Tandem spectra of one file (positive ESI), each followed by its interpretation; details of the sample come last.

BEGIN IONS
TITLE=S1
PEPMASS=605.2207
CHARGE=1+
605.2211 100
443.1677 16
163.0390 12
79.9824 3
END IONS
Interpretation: Ion formula C28H38NaO13+; adduct and structure open. Retention 4.3 min.

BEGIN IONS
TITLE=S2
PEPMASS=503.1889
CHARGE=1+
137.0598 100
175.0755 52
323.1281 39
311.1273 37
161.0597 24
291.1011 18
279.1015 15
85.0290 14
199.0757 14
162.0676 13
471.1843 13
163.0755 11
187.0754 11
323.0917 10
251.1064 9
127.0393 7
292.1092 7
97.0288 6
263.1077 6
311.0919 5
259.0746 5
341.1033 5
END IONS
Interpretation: Ion formula C26H31O10+; adduct and structure open. Retention 4.3 min.

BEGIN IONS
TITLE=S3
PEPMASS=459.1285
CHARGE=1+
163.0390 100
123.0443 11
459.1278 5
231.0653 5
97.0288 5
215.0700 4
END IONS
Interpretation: Main product ions: 231.0653 C13H11O4+, 215.0700 C13H11O3+, 163.0390 C9H7O3+, 123.0443 C7H7O2+, 97.0288 C5H5O2+. Ion formula C23H23O10+; adduct and structure open. Likely class: Cinnamic acids and derivatives. Retention 4.3 min.

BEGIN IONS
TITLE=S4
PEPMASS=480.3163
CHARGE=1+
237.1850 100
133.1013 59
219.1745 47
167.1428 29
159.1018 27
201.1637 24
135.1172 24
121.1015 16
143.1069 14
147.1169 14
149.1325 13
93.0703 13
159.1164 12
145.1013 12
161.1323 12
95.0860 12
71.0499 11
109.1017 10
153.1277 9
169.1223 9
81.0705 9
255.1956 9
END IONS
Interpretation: Likely formula C23H42O9 ([M+NH4]+, ion C23H46NO9+). Retention 4.4 min.

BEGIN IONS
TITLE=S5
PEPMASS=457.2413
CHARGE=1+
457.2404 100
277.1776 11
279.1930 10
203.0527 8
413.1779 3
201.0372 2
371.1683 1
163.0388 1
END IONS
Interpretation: Likely formula C21H38O9 ([M+Na]+, ion C21H38NaO9+). Retention 4.4 min.

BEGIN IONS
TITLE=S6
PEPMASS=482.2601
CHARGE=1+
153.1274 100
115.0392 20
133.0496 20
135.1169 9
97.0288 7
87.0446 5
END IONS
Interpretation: Fragments: 153.1274 C10H17O+, 135.1169 C10H15+, 133.0496 C5H9O4+, 115.0392 C5H7O3+, 97.0288 C5H5O2+, 87.0446 C4H7O2+. Likely formula C21H36O11 ([M+NH4]+, ion C21H40NO11+). Retention 4.5 min.
Chance of each structure for C21H36O11 [M+NH4]+: 13% C=CC1(C)CCC(C(C)(C)OC2OC(COC3OCC(O)(CO)C3O)C(O)C(O)C2O)O1 | 4% CC1(C)C2CCC(O)(COC3OC(COC4OCC(O)(CO)C4O)C(O)C(O)C3O)C1C2 | 4% CC1(C)OC2(C)CCC1CC2OC1OC(COC2OCC(O)(CO)C2O)C(O)C(O)C1O | 4% Linalool oxide D 3-[apiosyl-(1->6)-glucoside], C=CC1(C)CCC(OC2OC(COC3OCC(O)(CO)C3O)C(O)C(O)C2O)C(C)(C)O1 | 75% not listed

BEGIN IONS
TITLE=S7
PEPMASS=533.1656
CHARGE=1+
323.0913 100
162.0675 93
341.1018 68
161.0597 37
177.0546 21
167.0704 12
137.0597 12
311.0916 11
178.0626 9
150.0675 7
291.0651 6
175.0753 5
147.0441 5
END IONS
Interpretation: Likely formula C26H28O12 ([M+H]+, ion C26H29O12+). Retention 4.6 min.

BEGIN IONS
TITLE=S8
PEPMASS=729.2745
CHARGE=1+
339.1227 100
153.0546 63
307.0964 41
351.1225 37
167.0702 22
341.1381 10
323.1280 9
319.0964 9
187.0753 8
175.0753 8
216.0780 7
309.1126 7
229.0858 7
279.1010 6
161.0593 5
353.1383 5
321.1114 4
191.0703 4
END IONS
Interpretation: Ion formula C37H45O15+; adduct and structure open. Retention 4.7 min.

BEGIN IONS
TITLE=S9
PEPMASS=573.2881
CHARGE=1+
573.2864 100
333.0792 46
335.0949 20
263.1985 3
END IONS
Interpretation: Fragment formulas: 335.0949 C11H20NaO10+, 333.0792 C11H18NaO10+, 263.1985 C15H28NaO2+. Likely formula C26H46O12 ([M+Na]+, ion C26H46NaO12+). Retention 4.7 min.

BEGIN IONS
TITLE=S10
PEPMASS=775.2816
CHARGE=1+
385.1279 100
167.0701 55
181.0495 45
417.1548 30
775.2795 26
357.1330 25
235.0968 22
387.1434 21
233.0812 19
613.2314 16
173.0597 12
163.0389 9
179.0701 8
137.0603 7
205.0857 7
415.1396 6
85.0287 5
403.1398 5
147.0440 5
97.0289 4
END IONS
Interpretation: Ion formula C38H47O17+; adduct and structure open. Retention 4.7 min.

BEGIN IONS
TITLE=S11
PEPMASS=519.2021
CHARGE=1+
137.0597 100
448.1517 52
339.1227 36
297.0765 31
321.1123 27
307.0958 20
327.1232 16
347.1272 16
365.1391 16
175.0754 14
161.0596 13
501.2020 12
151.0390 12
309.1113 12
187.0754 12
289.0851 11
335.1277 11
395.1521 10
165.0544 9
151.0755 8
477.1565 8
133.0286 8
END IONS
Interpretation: Ion formula C30H31O8+; adduct and structure open. Retention 4.8 min.

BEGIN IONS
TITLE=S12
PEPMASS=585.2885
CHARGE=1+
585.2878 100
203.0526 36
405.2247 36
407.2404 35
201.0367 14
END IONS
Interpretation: Likely formula C27H46O12 ([M+Na]+, ion C27H46NaO12+). Likely class: Prenol lipids. Retention 4.8 min.

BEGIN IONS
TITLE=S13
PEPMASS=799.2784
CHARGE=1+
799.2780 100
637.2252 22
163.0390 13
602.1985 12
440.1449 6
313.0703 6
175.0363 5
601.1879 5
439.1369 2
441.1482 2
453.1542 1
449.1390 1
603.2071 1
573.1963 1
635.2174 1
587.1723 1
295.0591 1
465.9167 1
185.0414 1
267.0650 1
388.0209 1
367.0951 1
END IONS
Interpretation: Likely formula C38H48O17 ([M+Na]+, ion C38H48NaO17+). Likely class: Lignan glycosides. Retention 4.9 min.

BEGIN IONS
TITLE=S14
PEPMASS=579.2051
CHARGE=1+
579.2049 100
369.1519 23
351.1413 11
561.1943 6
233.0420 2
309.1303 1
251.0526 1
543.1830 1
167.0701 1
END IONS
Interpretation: Fragment formulas: 561.1943 C26H34NaO12+, 369.1519 C16H26NaO8+, 351.1413 C16H24NaO7+, 233.0420 C10H10NaO5+. Likely formula C26H36O13 ([M+Na]+, ion C26H36NaO13+). Retention 5.0 min.

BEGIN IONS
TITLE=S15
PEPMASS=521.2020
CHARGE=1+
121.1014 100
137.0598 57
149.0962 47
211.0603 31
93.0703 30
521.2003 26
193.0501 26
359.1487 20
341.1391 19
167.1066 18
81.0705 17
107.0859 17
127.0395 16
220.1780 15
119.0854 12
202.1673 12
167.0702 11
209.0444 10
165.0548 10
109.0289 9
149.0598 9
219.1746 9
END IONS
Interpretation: Ion formula C26H33O11+; adduct and structure open. Retention 5.0 min.

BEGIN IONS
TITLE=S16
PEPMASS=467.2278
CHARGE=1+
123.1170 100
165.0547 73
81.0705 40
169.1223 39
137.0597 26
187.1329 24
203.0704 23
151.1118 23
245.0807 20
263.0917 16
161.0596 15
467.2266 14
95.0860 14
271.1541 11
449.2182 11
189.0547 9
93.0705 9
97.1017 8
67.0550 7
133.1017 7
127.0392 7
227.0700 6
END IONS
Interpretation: Ion formula C24H35O9+; adduct and structure open. Retention 5.0 min.

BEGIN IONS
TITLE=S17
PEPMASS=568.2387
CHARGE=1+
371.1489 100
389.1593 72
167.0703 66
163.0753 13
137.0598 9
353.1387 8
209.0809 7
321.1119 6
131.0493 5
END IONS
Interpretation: Main product ions: 389.1593 C21H25O7+, 371.1489 C21H23O6+, 167.0703 C9H11O3+. Likely formula C27H34O12 ([M+NH4]+, ion C27H38NO12+). Likely class: Lignan glycosides. Retention 5.0 min.

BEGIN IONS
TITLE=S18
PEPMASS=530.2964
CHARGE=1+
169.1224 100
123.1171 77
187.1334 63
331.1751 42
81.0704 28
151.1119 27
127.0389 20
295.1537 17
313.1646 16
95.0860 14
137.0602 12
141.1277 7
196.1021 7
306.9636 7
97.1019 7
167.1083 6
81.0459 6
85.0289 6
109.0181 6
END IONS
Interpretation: Likely formula C26H40O10 ([M+NH4]+, ion C26H44NO10+). Likely class: Saccharolipids. Retention 5.0 min.

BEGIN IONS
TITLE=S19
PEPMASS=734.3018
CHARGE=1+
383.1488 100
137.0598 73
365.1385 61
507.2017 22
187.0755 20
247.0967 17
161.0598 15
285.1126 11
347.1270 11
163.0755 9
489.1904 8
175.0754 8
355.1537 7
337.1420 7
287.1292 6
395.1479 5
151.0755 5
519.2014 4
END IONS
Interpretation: Likely formula C36H44O15 ([M+NH4]+, ion C36H48NO15+). Likely class: Lignan glycosides. Retention 5.1 min.

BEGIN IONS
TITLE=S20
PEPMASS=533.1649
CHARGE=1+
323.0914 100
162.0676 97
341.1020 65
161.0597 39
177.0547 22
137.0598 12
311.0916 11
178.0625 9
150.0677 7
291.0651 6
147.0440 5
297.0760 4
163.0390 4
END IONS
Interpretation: Peaks explained: 341.1020 C19H17O6+, 323.0914 C19H15O5+, 311.0916 C18H15O5+, 177.0547 C10H9O3+, 161.0597 C10H9O2+, 137.0598 C8H9O2+. Likely formula C26H28O12 ([M+H]+, ion C26H29O12+). Retention 5.1 min.

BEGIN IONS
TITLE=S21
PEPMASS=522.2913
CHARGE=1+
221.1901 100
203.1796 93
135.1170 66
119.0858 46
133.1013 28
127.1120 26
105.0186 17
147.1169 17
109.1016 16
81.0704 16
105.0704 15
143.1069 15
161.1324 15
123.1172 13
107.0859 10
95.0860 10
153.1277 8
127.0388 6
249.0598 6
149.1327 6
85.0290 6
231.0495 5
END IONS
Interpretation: Fragment formulas: 221.1901 C15H25O+, 203.1796 C15H23+, 135.1170 C10H15+, 133.1013 C10H13+, 127.1120 C8H15O+, 119.0858 C9H11+. Likely formula C24H40O11 ([M+NH4]+, ion C24H44NO11+). Retention 5.1 min.

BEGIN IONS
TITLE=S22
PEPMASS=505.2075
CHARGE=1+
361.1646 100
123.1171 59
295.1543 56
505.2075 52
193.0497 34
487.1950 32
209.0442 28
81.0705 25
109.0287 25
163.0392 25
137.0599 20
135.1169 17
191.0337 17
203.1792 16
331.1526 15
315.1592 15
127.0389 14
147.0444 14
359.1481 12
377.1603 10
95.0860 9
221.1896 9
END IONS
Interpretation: Ion formula C26H33O10+; adduct and structure open. Retention 5.1 min.

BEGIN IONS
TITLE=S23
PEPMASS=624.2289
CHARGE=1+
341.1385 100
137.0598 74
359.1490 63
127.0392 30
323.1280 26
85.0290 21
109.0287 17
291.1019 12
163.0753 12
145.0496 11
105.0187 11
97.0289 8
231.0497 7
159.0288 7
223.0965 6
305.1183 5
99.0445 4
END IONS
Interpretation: Likely formula C29H34O14 ([M+NH4]+, ion C29H38NO14+). Likely class: Lignan glycosides. Retention 5.3 min.

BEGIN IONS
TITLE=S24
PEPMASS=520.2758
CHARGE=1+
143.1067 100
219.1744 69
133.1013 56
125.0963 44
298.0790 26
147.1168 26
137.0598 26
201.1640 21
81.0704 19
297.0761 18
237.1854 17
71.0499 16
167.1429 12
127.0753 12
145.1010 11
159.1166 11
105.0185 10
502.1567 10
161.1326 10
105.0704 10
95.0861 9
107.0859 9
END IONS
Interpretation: Likely formula C24H38O11 ([M+NH4]+, ion C24H42NO11+). Retention 5.3 min.

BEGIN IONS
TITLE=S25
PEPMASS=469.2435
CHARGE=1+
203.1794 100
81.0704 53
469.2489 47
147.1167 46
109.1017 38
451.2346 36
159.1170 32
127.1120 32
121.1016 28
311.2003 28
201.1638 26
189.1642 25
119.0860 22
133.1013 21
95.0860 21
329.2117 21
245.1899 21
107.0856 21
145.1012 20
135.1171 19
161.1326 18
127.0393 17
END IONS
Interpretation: Fragment formulas: 203.1794 C15H23+, 81.0704 C6H9+. Best ion formula, uncertain: C24H37O9+. Retention 5.4 min.

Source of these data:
Sample origin: Forsythia
Acquired on: Orbitrap Fusion
Setting: botanical garden, adult live plants
Material: stem
Title: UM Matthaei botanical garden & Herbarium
